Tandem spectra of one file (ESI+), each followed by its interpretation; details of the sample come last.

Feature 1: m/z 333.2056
peaks = [(81.0701, 8, "C6H9+"), (95.0857, 11, "C7H11+"), (107.0857, 10, "C8H11+"), (109.1014, 11, "C8H13+"), (119.0858, 8, "C9H11+"), (121.1014, 10, "C9H13+"), (123.0806, 9, "C8H11O+"), (133.1013, 9, "C10H13+"), (135.0807, 8, "C9H11O+ loss of C11H18O3"), (145.1013, 9, "C11H13+ loss of C9H16O4"), (149.0962, 9, "C10H13O+ loss of C10H16O3"), (159.1170, 9, "C12H15+ loss of C8H14O4"), (161.0964, 8, "C11H13O+ loss of C9H16O3"), (199.1484, 11, "C15H19+ loss of C5H10O4"), (213.1276, 8, "C15H17O+ loss of C5H12O3"), (227.1433, 9, "C16H19O+ loss of C4H10O3"), (241.1583, 8, "C17H21O+ loss of C3H8O3"), (251.1793, 8, "C19H23+ loss of CH6O4"), (259.1693, 8, "C17H23O2+ loss of C3H6O2"), (269.1547, 11, "C18H21O2+ loss of C2H8O2"), (269.1902, 28, "C19H25O+ loss of CH2O2 + H2O"), (273.1488, 11, "C17H21O3+ loss of C3H8O"), (287.1639, 11, "C18H23O3+ loss of C2H6O"), (287.2009, 40, "C19H27O2+ loss of CH2O2"), (297.1848, 8, "C20H25O2+ loss of 2 H2O"), (315.1588, 19), (315.1952, 46, "C20H27O3+ loss of H2O"), (333.2051, 100, "C20H29O4+ precursor")]
What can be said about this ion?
Ion C20H29O4+, likely [M+H]+ of C20H28O4; structure open. Confidence 0.87. It comes off at 16.6 min.

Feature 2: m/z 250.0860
peaks = [(82.0057, 1), (104.0499, 1), (105.0337, 23, "C7H5O+ loss of C9H7NO"), (147.0441, 1), (161.1330, 1), (162.1001, 1), (179.0861, 1), (182.0968, 1), (186.1365, 1), (190.1313, 1), (204.0810, 14, "C15H10N+ loss of CH2O2"), (204.1470, 1), (206.0685, 1), (206.0969, 1), (222.0917, 5, "C15H12NO+ loss of CO"), (232.0759, 100, "C16H10NO+ loss of H2O"), (232.1413, 3), (232.1785, 2), (250.0863, 28, "C16H12NO2+ precursor")]
Annotation?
Ion C16H12NO2+, likely [M+H]+ of C16H11NO2; structure open. Confidence 0.97. It comes off at 16.3 min.
Possible structures for C16H11NO2 [M+H]+ (probability): 2-Cyano-3,3-diphenylacrylic acid, N#CC(C(=O)O)=C(c1ccccc1)c1ccccc1, p=41%; something else, p=59%

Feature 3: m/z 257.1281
peaks = [(147.0804, 4), (157.1013, 4, "C12H13+ loss of C3H4N2O2"), (169.1013, 5, "C13H13+ loss of C2H4N2O2"), (171.1168, 3), (184.1122, 3), (185.1326, 3), (187.0868, 3), (187.1116, 4, "C13H15O+ loss of C2H2N2O"), (197.0961, 4), (197.1330, 7), (199.1483, 3), (201.1387, 5, "C13H17N2+ loss of C2O2"), (211.1122, 5), (211.1486, 8), (212.1073, 19, "C14H14NO+ loss of CH3NO"), (214.1224, 4, "C14H16NO+ loss of HNCO"), (215.1066, 5, "C14H15O2+ loss of CH2N2"), (215.1431, 4), (228.0896, 20, "C13H12N2O2+•"), (229.0976, 31, "C13H13N2O2+ loss of C2H4"), (229.1338, 100, "C14H17N2O+ loss of CO"), (229.1578, 7), (239.1065, 5), (239.1434, 9), (239.1795, 5), (240.1018, 5, "C15H14NO2+ loss of NH3"), (242.1053, 12, "C14H14N2O2+•"), (257.1287, 97, "C15H17N2O2+ precursor")]
Which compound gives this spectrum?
Composition C15H17N2O2+; not identified further. Confidence 1.00. It comes off at 16.0 min.

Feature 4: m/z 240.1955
peaks = [(57.0703, 4, "C4H9+ loss of C10H17NO2"), (67.0544, 3), (70.0654, 4, "C4H8N+ loss of C10H18O2"), (71.0857, 4, "C5H11+ loss of C9H15NO2"), (81.0700, 8, "C6H9+ loss of C8H17NO2"), (83.0858, 5, "C6H11+ loss of C8H15NO2"), (84.0811, 6, "C5H10N+ loss of C9H16O2"), (93.0701, 3), (95.0858, 7, "C7H11+ loss of C7H15NO2"), (96.0811, 4, "C6H10N+ loss of C8H16O2"), (97.1016, 4, "C7H13+ loss of C7H13NO2"), (98.0967, 4, "C6H12N+ loss of C8H14O2"), (107.0859, 5, "C8H11+ loss of C6H15NO2"), (109.1014, 5, "C8H13+ loss of C6H13NO2"), (110.0966, 5, "C7H12N+ loss of C7H14O2"), (121.1013, 7, "C9H13+ loss of C5H13NO2"), (124.0761, 4, "C7H10NO+ loss of C7H16O"), (124.1123, 12, "C8H14N+ loss of C6H12O2"), (135.1172, 2), (138.1281, 9, "C9H16N+ loss of C5H10O2"), (163.1484, 11, "C12H19+ loss of C2H7NO2"), (180.1750, 100, "C12H22N+ loss of C2H4O2"), (190.1597, 4, "C13H20N+ loss of CH6O2"), (194.1543, 8, "C12H20NO+ loss of C2H6O"), (208.1702, 2), (222.1854, 19, "C14H24NO+ loss of H2O"), (226.1805, 27, "C13H24NO2+ loss of CH2"), (240.1959, 32, "C14H26NO2+ precursor")]
What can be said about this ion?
Composition C14H26NO2+; not identified further. Confidence 0.99. It comes off at 16.9 min.

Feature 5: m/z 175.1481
peaks = [(55.0545, 1), (67.0543, 2, "C5H7+ loss of C8H12"), (69.0701, 2, "C5H9+ loss of C8H10"), (79.0542, 2, "C6H7+ loss of C7H12"), (81.0700, 6, "C6H9+ loss of C7H10"), (91.0543, 5, "C7H7+ loss of C6H12"), (93.0700, 5, "C7H9+ loss of C6H10"), (95.0856, 5, "C7H11+ loss of C6H8"), (105.0701, 9, "C8H9+ loss of C5H10"), (107.0857, 3, "C8H11+ loss of C5H8"), (109.1013, 1, "C8H13+ loss of C5H6"), (118.9631, 1), (119.0857, 21, "C9H11+ loss of C4H8"), (121.1014, 1), (129.0701, 1), (131.0857, 2, "C10H11+ loss of C3H8"), (132.9787, 1), (133.0650, 1), (133.1013, 23, "C10H13+ loss of C3H6"), (146.9947, 1), (147.0807, 3), (147.1170, 12, "C11H15+ loss of C2H4"), (157.0652, 1), (157.1015, 3), (160.0881, 1), (161.0101, 7), (173.1328, 1), (175.1483, 100, "C13H19+ precursor")]
Which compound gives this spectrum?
Composition C13H19+; not identified further. Confidence 1.00. It comes off at 17.0 min.
Possible structures for C13H20O [M+H-H2O]+ (probability): 2,5,5-trimethyl-1,3,6,7-tetrahydronaphthalen-2-ol, CC1(O)CC=C2C(=CCCC2(C)C)C1, p=12%; CC1=CC2=CC(O)CC(C)(C)C2CC1 (in silico), p=3%; something else, p=85%

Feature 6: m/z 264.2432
peaks = [(58.0654, 1), (60.0559, 25), (69.0701, 18, "C5H9+ loss of C11H21N3"), (84.0809, 1), (86.0966, 2), (111.0919, 1), (124.0397, 1), (128.1184, 35, "C6H14N3+ loss of C10H16"), (154.1594, 1), (196.1812, 56, "C11H22N3+ loss of C5H8"), (218.1626, 1), (246.1591, 1), (246.1858, 1), (264.2437, 100, "C16H30N3+ precursor")]
Which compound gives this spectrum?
Ion C16H30N3+, likely [M+H]+ of C16H29N3; structure open. Confidence 0.95. It comes off at 16.2 min.
Possible structures for C16H29N3 [M+H]+ (probability): 1,2,3-tris(3-methylbut-2-enyl)guanidine, CC(C)=CCN=C(NCC=C(C)C)NCC=C(C)C, p=15%; CC(C)=CCNC(=N)N(CC=C(C)C)CC=C(C)C (in silico), p=4%; something else, p=81%

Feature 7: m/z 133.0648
peaks = [(53.0389, 1), (68.9823, 1), (79.0543, 22, "C6H7+ loss of C3H2O"), (86.9928, 1), (90.9477, 1), (91.0543, 7, "C7H7+ loss of C2H2O"), (93.0700, 1), (95.0494, 3, "C6H7O+ loss of C3H2"), (103.0544, 13, "C8H7+ loss of CH2O"), (105.0035, 3), (105.0448, 1), (105.0700, 46, "C8H9+ loss of CO"), (117.0700, 1), (118.0780, 1), (119.0191, 3), (123.0806, 26), (131.0858, 2), (133.0650, 100, "C9H9O+ precursor")]
Annotation?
Composition C9H9O+; not identified further. Likely class: Benzene and substituted derivatives. Confidence 1.00. It comes off at 17.0 min.

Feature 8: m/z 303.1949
peaks = [(59.0495, 12, "C3H7O+"), (81.0702, 7, "C6H9+"), (95.0858, 9, "C7H11+"), (107.0858, 8, "C8H11+ loss of C11H16O3"), (109.1016, 6, "C8H13+ loss of C11H14O3"), (119.0858, 7, "C9H11+ loss of C10H16O3"), (133.1015, 7, "C10H13+ loss of C9H14O3"), (147.1171, 8, "C11H15+ loss of C8H12O3"), (159.1172, 7, "C12H15+ loss of C7H12O3"), (171.0809, 27, "C12H11O+ loss of C7H16O2"), (173.1329, 6, "C13H17+ loss of C6H10O3"), (183.1173, 6, "C14H15+ loss of C5H12O3"), (197.1327, 8, "C15H17+ loss of C4H10O3"), (215.1430, 8, "C15H19O+ loss of C4H8O2"), (227.1436, 36, "C16H19O+ loss of C3H8O2"), (229.1230, 15, "C15H17O2+ loss of C4H10O"), (229.1591, 7, "C16H21O+ loss of C3H6O2"), (239.1435, 7, "C17H19O+ loss of C2H8O2"), (239.1798, 8, "C18H23+ loss of CH2O2 + H2O"), (243.1385, 10, "C16H19O2+ loss of C3H8O"), (243.1749, 7, "C17H23O+ loss of C2H4O2"), (257.1539, 20, "C17H21O2+ loss of C2H6O"), (257.1904, 15, "C18H25O+ loss of CH2O2"), (267.1746, 16, "C19H23O+ loss of 2 H2O"), (271.1344, 6), (285.1485, 31), (285.1854, 41, "C19H25O2+ loss of H2O"), (303.1960, 100, "C19H27O3+ precursor")]
Annotation?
Composition C19H27O3+; not identified further. Confidence 0.99. It comes off at 16.5 min.

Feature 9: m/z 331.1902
peaks = [(81.0700, 5, "C6H9+"), (95.0858, 5, "C7H11+"), (107.0857, 5, "C8H11+"), (109.1014, 7, "C8H13+"), (121.1014, 6, "C9H13+"), (123.0807, 5, "C8H11O+"), (135.0805, 6, "C9H11O+ loss of C11H16O3"), (137.0963, 5, "C9H13O+ loss of C11H14O3"), (149.0964, 6, "C10H13O+ loss of C10H14O3"), (151.0758, 5, "C9H11O2+ loss of C11H16O2"), (161.0962, 6, "C11H13O+ loss of C9H14O3"), (171.1170, 6, "C13H15+ loss of C7H12O4"), (177.0911, 5, "C11H13O2+ loss of C9H14O2"), (197.1328, 6, "C15H17+ loss of C5H10O4"), (201.1282, 5, "C14H17O+ loss of C6H10O3"), (225.1639, 5, "C17H21+ loss of C3H6O4"), (227.1433, 6, "C16H19O+ loss of C4H8O3"), (243.1382, 5, "C16H19O2+ loss of C4H8O2"), (253.1590, 6, "C18H21O+ loss of C2H6O3"), (257.1540, 5, "C17H21O2+ loss of C3H6O2"), (267.1749, 11, "C19H23O+ loss of CH2O2 + H2O"), (271.1693, 10, "C18H23O2+ loss of C2H4O2"), (285.1483, 7, "C18H21O3+ loss of C2H6O"), (285.1853, 28, "C19H25O2+ loss of CH2O2"), (295.1699, 6, "C20H23O2+ loss of 2 H2O"), (313.1434, 11), (313.1803, 23, "C20H25O3+ loss of H2O"), (331.1892, 100, "C20H27O4+ precursor")]
What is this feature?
Composition C20H27O4+; not identified further. Confidence 1.00. It comes off at 16.1 min.

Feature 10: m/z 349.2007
peaks = [(71.0492, 6, "C4H7O+"), (81.0700, 7, "C6H9+"), (95.0857, 5, "C7H11+"), (105.0701, 7, "C8H9+"), (107.0856, 6, "C8H11+"), (109.0649, 5, "C7H9O+"), (109.1013, 6, "C8H13+"), (121.1012, 6, "C9H13+"), (131.0857, 12, "C10H11+"), (133.1012, 6, "C10H13+"), (145.1016, 16, "C11H13+"), (147.1173, 9, "C11H15+"), (159.1172, 12, "C12H15+ loss of C8H14O5"), (171.1171, 5, "C13H15+ loss of C7H14O5"), (173.1328, 5, "C13H17+ loss of C7H12O5"), (187.1485, 83, "C14H19+ loss of C6H10O5"), (191.1067, 6, "C12H15O2+ loss of C8H14O3"), (197.1332, 11, "C15H17+ loss of C5H12O5"), (205.1588, 6, "C14H21O+ loss of C6H8O4"), (215.1433, 23, "C15H19O+ loss of C5H10O4"), (217.1228, 8, "C14H17O2+ loss of C6H12O3"), (233.1538, 40, "C15H21O2+ loss of C5H8O3"), (257.1900, 13, "C18H25O+ loss of C2H4O4"), (285.1850, 18, "C19H25O2+ loss of CH2O2 + H2O"), (303.1953, 15, "C19H27O3+ loss of CH2O2"), (313.1792, 8, "C20H25O3+ loss of 2 H2O"), (331.1903, 15, "C20H27O4+ loss of H2O"), (349.2014, 100, "C20H29O5+ precursor")]
Which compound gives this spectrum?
Ion formula probably C20H29O5+. Confidence 0.77. It comes off at 16.8 min.

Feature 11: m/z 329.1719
peaks = [(81.0700, 1, "C6H9+"), (107.0857, 2, "C8H11+"), (109.1013, 2, "C8H13+"), (121.1012, 2, "C9H13+"), (135.0805, 2, "C9H11O+ loss of C9H15NaO3"), (145.1012, 1, "C11H13+ loss of C7H13NaO4"), (149.0963, 2, "C10H13O+ loss of C8H13NaO3"), (159.1170, 2, "C12H15+ loss of C6H11NaO4"), (177.0902, 2), (183.1169, 1, "C14H15+ loss of C4H11NaO4"), (187.1122, 1, "C13H15O+ loss of C5H11NaO3"), (201.0913, 7, "C13H13O2+ loss of C5H13NaO2"), (227.1067, 1, "C15H15O2+ loss of C3H11NaO2"), (241.1584, 2, "C17H21O+ loss of CH5NaO3"), (255.1380, 2, "C17H19O2+ loss of CH7NaO2"), (255.1746, 1, "C18H23O+ loss of H3NaO3"), (265.1588, 2), (269.1534, 2, "C18H21O2+ loss of H5NaO2"), (269.1902, 2), (283.1326, 2), (283.1690, 6), (293.1543, 1), (297.1674, 3), (301.1797, 1), (311.1271, 2), (311.1644, 6), (311.2004, 4), (329.1727, 100, "C18H26NaO4+ precursor")]
Identity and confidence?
Composition C18H26NaO4+; not identified further. This ion alone may not settle the call. Confidence 0.91. It comes off at 16.2 min.

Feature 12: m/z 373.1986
peaks = [(81.0700, 3, "C6H9+"), (91.0576, 3), (93.0700, 2, "C7H9+"), (95.0857, 3, "C7H11+"), (107.0856, 2, "C8H11+"), (109.1016, 2, "C8H13+"), (121.1014, 3, "C9H13+"), (123.0807, 3, "C8H11O+"), (133.1016, 2, "C10H13+"), (135.0807, 3, "C9H11O+"), (159.1173, 2, "C12H15+"), (171.1171, 3, "C13H15+"), (173.1328, 3, "C13H17+"), (175.1114, 3, "C12H15O+ loss of C8H15NaO4"), (185.1329, 2, "C14H17+ loss of C6H13NaO5"), (285.1844, 2, "C19H25O2+ loss of CH5NaO3"), (309.2224, 2), (311.1997, 2, "C19H28NaO2+ loss of CH2O3"), (313.1804, 2, "C20H25O3+ loss of H5NaO2"), (313.2168, 2), (327.1952, 3), (329.2100, 2, "C19H30NaO3+ loss of CO2"), (337.2160, 3), (341.1740, 4, "C19H26NaO4+ loss of CH4O"), (355.1535, 3), (355.1888, 14, "C20H28NaO4+ loss of H2O"), (355.2266, 6), (373.1988, 100, "C20H30NaO5+ precursor")]
Best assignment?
Ion C20H30NaO5+, likely [M+Na]+ of C20H30O5; structure open. Confidence 0.99. It comes off at 16.9 min.

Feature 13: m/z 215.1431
peaks = [(74.0965, 3), (95.0493, 6, "C6H7O+ loss of C9H12"), (95.0856, 2, "C7H11+ loss of C8H8O"), (107.0857, 3, "C8H11+ loss of C7H8O"), (109.0650, 2, "C7H9O+ loss of C8H10"), (119.0857, 6, "C9H11+ loss of C6H8O"), (121.0649, 2, "C8H9O+ loss of C7H10"), (131.0857, 3, "C10H11+ loss of C5H8O"), (143.0856, 2, "C11H11+ loss of C4H8O"), (145.0650, 2, "C10H9O+ loss of C5H10"), (145.1013, 9, "C11H13+ loss of C4H6O"), (155.0854, 2, "C12H11+ loss of C3H8O"), (157.1014, 5, "C12H13+ loss of C3H6O"), (159.0806, 7, "C11H11O+ loss of C4H8"), (159.1170, 6, "C12H15+ loss of C3H4O"), (169.1012, 5, "C13H13+ loss of C2H6O"), (169.9731, 4), (171.1169, 4, "C13H15+ loss of C2H4O"), (173.0964, 9, "C12H13O+ loss of C3H6"), (173.1327, 7, "C13H17+ loss of C2H2O"), (182.1092, 4, "C14H14+•"), (184.1699, 5), (187.1118, 6, "C13H15O+ loss of C2H4"), (187.1485, 8, "C14H19+ loss of CO"), (197.0965, 3), (197.1327, 18, "C15H17+ loss of H2O"), (200.1197, 2), (215.1432, 100, "C15H19O+ precursor")]
Which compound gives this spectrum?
Composition C15H19O+; not identified further. Likely class: Prenol lipids. Confidence 1.00. It comes off at 16.7 min.

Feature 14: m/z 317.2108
peaks = [(81.0701, 11, "C6H9+"), (95.0856, 17, "C7H11+"), (107.0858, 11, "C8H11+"), (109.1013, 21, "C8H13+"), (119.0856, 13, "C9H11+ loss of C11H18O3"), (121.1015, 13, "C9H13+ loss of C11H16O3"), (133.1014, 13, "C10H13+ loss of C10H16O3"), (145.1015, 11, "C11H13+ loss of C9H16O3"), (147.1172, 11, "C11H15+ loss of C9H14O3"), (149.0966, 13, "C10H13O+ loss of C10H16O2"), (163.1124, 13, "C11H15O+ loss of C9H14O2"), (173.1327, 9, "C13H17+ loss of C7H12O3"), (189.0553, 9, "C11H9O3+ loss of C9H20"), (189.0911, 25, "C12H13O2+ loss of C8H16O"), (211.1486, 10, "C16H19+ loss of C4H10O3"), (215.1435, 10, "C15H19O+ loss of C5H10O2"), (229.1591, 11, "C16H21O+ loss of C4H8O2"), (253.1590, 11, "C18H21O+ loss of C2H8O2"), (253.1954, 12, "C19H25+ loss of CH2O2 + H2O"), (257.1546, 17, "C17H21O2+ loss of C3H8O"), (257.1901, 9, "C18H25O+ loss of C2H4O2"), (271.1692, 26, "C18H23O2+ loss of C2H6O"), (271.2059, 35, "C19H27O+ loss of CH2O2"), (281.1896, 12, "C20H25O+ loss of 2 H2O"), (285.1508, 17), (299.1634, 25), (299.2008, 39, "C20H27O2+ loss of H2O"), (317.2111, 100, "C20H29O3+ precursor")]
Best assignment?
Composition C20H29O3+; not identified further. Confidence 1.00. It comes off at 17.0 min.

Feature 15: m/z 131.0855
peaks = [(68.9428, 2), (91.0544, 25, "C7H7+ loss of C3H4"), (103.0545, 8, "C8H7+ loss of C2H4"), (116.0622, 6, "C9H8+•"), (129.0699, 6), (131.0857, 100, "C10H11+ precursor")]
Best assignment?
Composition C10H11+; not identified further. Likely class: Benzene and substituted derivatives. Confidence 1.00. It comes off at 15.9 min.

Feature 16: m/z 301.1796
peaks = [(95.0858, 10, "C7H11+"), (107.0858, 9, "C8H11+ loss of C11H14O3"), (145.1013, 12, "C11H13+ loss of C8H12O3"), (149.0964, 9, "C10H13O+ loss of C9H12O2"), (157.1017, 9, "C12H13+ loss of C7H12O3"), (159.1172, 10, "C12H15+ loss of C7H10O3"), (161.1326, 21, "C12H17+ loss of C7H8O3"), (171.1172, 10, "C13H15+ loss of C6H10O3"), (185.0966, 8, "C13H13O+ loss of C6H12O2"), (189.1276, 11, "C13H17O+ loss of C6H8O2"), (195.1173, 8, "C15H15+ loss of C4H10O3"), (197.0449, 9), (199.1488, 8, "C15H19+ loss of C4H6O3"), (213.1274, 11, "C15H17O+ loss of C4H8O2"), (213.1641, 9, "C16H21+ loss of C3H4O3"), (237.1642, 14, "C18H21+ loss of CH2O2 + H2O"), (241.1227, 10, "C16H17O2+ loss of C3H8O"), (241.1589, 11, "C17H21O+ loss of C2H4O2"), (255.1381, 19, "C17H19O2+ loss of C2H6O"), (255.1745, 38, "C18H23O+ loss of CH2O2"), (259.1696, 8, "C17H23O2+ loss of C2H2O"), (265.1592, 10, "C19H21O+ loss of 2 H2O"), (273.1855, 10, "C18H25O2+ loss of CO"), (283.1319, 17), (283.1693, 40, "C19H23O2+ loss of H2O"), (283.2060, 8), (287.1029, 9), (301.1801, 100, "C19H25O3+ precursor")]
Best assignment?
Composition C19H25O3+; not identified further. Confidence 1.00. It comes off at 16.0 min.

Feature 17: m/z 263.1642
peaks = [(95.0856, 5, "C7H11+ loss of C9H12O3"), (107.0856, 6, "C8H11+ loss of C8H12O3"), (109.0651, 6, "C7H9O+ loss of C9H14O2"), (119.0857, 5, "C9H11+ loss of C7H12O3"), (121.1013, 6, "C9H13+ loss of C7H10O3"), (145.1014, 6, "C11H13+ loss of C5H10O3"), (147.0805, 6, "C10H11O+ loss of C6H12O2"), (159.1171, 5, "C12H15+ loss of C4H8O3"), (161.0962, 5, "C11H13O+ loss of C5H10O2"), (161.1327, 4, "C12H17+ loss of C4H6O3"), (163.0755, 5), (173.1328, 4, "C13H17+ loss of C3H6O3"), (175.1483, 5, "C13H19+ loss of C3H4O3"), (185.1329, 6, "C14H17+ loss of C2H6O3"), (189.0914, 7, "C12H13O2+ loss of C4H10O"), (189.1277, 5, "C13H17O+ loss of C3H6O2"), (199.1487, 8, "C15H19+ loss of CH2O2 + H2O"), (203.1071, 6), (203.1434, 12, "C14H19O+ loss of C2H4O2"), (207.1021, 4, "C12H15O3+ loss of C4H8"), (217.1221, 9), (217.1590, 17, "C15H21O+ loss of CH2O2"), (219.0806, 5), (221.1173, 5), (221.1537, 5, "C14H21O2+ loss of C2H2O"), (245.1176, 9), (245.1539, 19, "C16H21O2+ loss of H2O"), (263.1638, 100, "C16H23O3+ precursor")]
Annotation?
Level 3: related to the [M+H]+ ion of Terrecyclic Acid, C=C1C(=O)CC2C3CCC(C(=O)O)C12CC3(C)C, with +CH2 (+14.0157 Da). Formula C16H22O3, [M+H]+. Treat the relationship as a lead only. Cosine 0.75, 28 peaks. It comes off at 16.3 min.

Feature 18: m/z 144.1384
peaks = [(57.0701, 9, "C4H9+ loss of C4H9NO"), (57.9957, 1), (67.9896, 1), (68.9753, 1), (69.9643, 1), (74.0601, 6, "C3H8NO+ loss of C5H10"), (83.0854, 2, "C6H11+ loss of C2H7NO"), (84.0444, 2), (84.0809, 3, "C5H10N+ loss of C3H8O"), (88.0758, 25, "C4H10NO+ loss of C4H8"), (102.0915, 8, "C5H12NO+ loss of C3H6"), (129.0699, 5), (129.9956, 2), (144.1385, 100, "C8H18NO+ precursor")]
Identity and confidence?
Ion C8H18NO+, likely [M+H]+ of C8H17NO; structure open. Likely class: Fatty Acyls. Confidence 0.97. It comes off at 16.5 min.
Possible structures for C8H17NO [M+H]+ (probability): Octanamide, CCCCCCCC(N)=O, p=49%; something else, p=51%

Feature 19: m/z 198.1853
peaks = [(55.0545, 9, "C4H7+ loss of C8H17NO"), (57.0701, 11, "C4H9+ loss of C8H15NO"), (69.0700, 16, "C5H9+ loss of C7H15NO"), (71.0492, 6, "C4H7O+ loss of C8H17N"), (71.0857, 6, "C5H11+ loss of C7H13NO"), (81.0700, 16, "C6H9+ loss of C6H15NO"), (83.0856, 46, "C6H11+ loss of C6H13NO"), (85.0650, 6, "C5H9O+ loss of C7H15N"), (86.0602, 7, "C4H8NO+ loss of C8H16"), (93.0702, 6, "C7H9+ loss of C5H15NO"), (95.0857, 12, "C7H11+ loss of C5H13NO"), (97.0650, 14, "C6H9O+ loss of C6H15N"), (97.1014, 31, "C7H13+ loss of C5H11NO"), (100.0758, 17, "C5H10NO+ loss of C7H14"), (107.0857, 19, "C8H11+ loss of C4H13NO"), (109.1013, 8, "C8H13+ loss of C4H11NO"), (111.0806, 13, "C7H11O+ loss of C5H13N"), (114.0916, 20, "C6H12NO+ loss of C6H12"), (121.1013, 14, "C9H13+ loss of C3H11NO"), (123.1169, 9, "C9H15+ loss of C3H9NO"), (125.0963, 9, "C8H13O+ loss of C4H11N"), (128.1071, 11, "C7H14NO+ loss of C5H10"), (139.1484, 7, "C10H19+ loss of C2H5NO"), (142.1227, 6, "C8H16NO+ loss of C4H8"), (163.1483, 74, "C12H19+ loss of H2O + NH3"), (165.9782, 8), (181.1589, 41, "C12H21O+ loss of NH3"), (198.1855, 100, "C12H24NO+ precursor")]
What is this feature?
Composition C12H24NO+; not identified further. Confidence 1.00. It comes off at 17.0 min.

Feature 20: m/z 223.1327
peaks = [(81.0701, 7, "C6H9+ loss of C7H10O3"), (83.0857, 29, "C6H11+ loss of C7H8O3"), (93.0701, 8, "C7H9+ loss of C6H10O3"), (95.0858, 10, "C7H11+ loss of C6H8O3"), (99.0443, 7, "C5H7O2+ loss of C8H12O"), (107.0857, 52, "C8H11+ loss of C5H8O3"), (109.1013, 7, "C8H13+ loss of C5H6O3"), (121.1013, 14, "C9H13+ loss of C4H6O3"), (123.0806, 7, "C8H11O+ loss of C5H8O2"), (125.0964, 68, "C8H13O+ loss of C5H6O2"), (135.1172, 10, "C10H15+ loss of C3H4O3"), (139.0755, 10, "C8H11O2+ loss of C5H8O"), (145.1015, 8, "C11H13+ loss of C2H6O3"), (149.0965, 11, "C10H13O+ loss of C3H6O2"), (149.1328, 8, "C11H17+ loss of C2H2O3"), (159.1171, 10, "C12H15+ loss of CH2O2 + H2O"), (163.1121, 18, "C11H15O+ loss of C2H4O2"), (165.0914, 19, "C10H13O2+ loss of C3H6O"), (167.0855, 7), (177.1277, 21, "C12H17O+ loss of CH2O2"), (181.1026, 9), (181.1227, 86, "C11H17O2+ loss of C2H2O"), (187.1485, 7), (195.0806, 14), (195.1175, 10), (205.1228, 22, "C13H17O2+ loss of H2O"), (205.1591, 22), (223.1329, 100, "C13H19O3+ precursor")]
Annotation?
Composition C13H19O3+; not identified further. Confidence 1.00. It comes off at 16.2 min.

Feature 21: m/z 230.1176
peaks = [(91.0544, 4), (98.0603, 3), (117.0701, 2), (129.0700, 1), (145.1013, 1), (147.0444, 1), (157.1015, 14, "C12H13+ loss of C2H3NO2"), (174.0547, 2), (185.0965, 8, "C13H13O+ loss of CH3NO"), (202.1225, 1), (212.1067, 1), (213.0913, 100, "C14H13O2+ loss of NH3"), (230.1172, 29, "C14H16NO2+ precursor")]
Best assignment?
Composition C14H16NO2+; not identified further. Confidence 0.99. It comes off at 16.0 min.

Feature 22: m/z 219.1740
peaks = [(81.0699, 7, "C6H9+ loss of C9H14O"), (95.0493, 11, "C6H7O+ loss of C9H16"), (95.0856, 7, "C7H11+ loss of C8H12O"), (105.0700, 8, "C8H9+ loss of C7H14O"), (107.0856, 6, "C8H11+ loss of C7H12O"), (109.1014, 7, "C8H13+ loss of C7H10O"), (119.0857, 13, "C9H11+ loss of C6H12O"), (120.0890, 7), (121.1012, 7, "C9H13+ loss of C6H10O"), (131.0855, 9, "C10H11+ loss of C5H12O"), (133.1012, 8, "C10H13+ loss of C5H10O"), (135.0805, 6, "C9H11O+ loss of C6H12"), (135.1170, 7, "C10H15+ loss of C5H8O"), (141.0006, 19), (145.1013, 15, "C11H13+ loss of C4H10O"), (149.0963, 13, "C10H13O+ loss of C5H10"), (159.0806, 7), (159.1169, 29, "C12H15+ loss of C3H8O"), (161.1326, 8, "C12H17+ loss of C3H6O"), (163.1117, 7, "C11H15O+ loss of C4H8"), (173.0965, 7), (173.1326, 21, "C13H17+ loss of C2H6O"), (175.1484, 6, "C13H19+ loss of C2H4O"), (177.1274, 6, "C12H17O+ loss of C3H6"), (191.1430, 9, "C13H19O+ loss of C2H4"), (201.1277, 13), (201.1638, 18, "C15H21+ loss of H2O"), (219.1744, 100, "C15H23O+ precursor")]
Which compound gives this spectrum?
Composition C15H23O+; not identified further. Confidence 1.00. It comes off at 16.4 min.

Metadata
Instrument: Q Exactive HF
Method: LC-HRMS Q Exactive HF, positive mode
Extract: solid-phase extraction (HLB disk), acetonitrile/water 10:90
Setting: river, Luxembourg monitoring
Material: river surface water
Project: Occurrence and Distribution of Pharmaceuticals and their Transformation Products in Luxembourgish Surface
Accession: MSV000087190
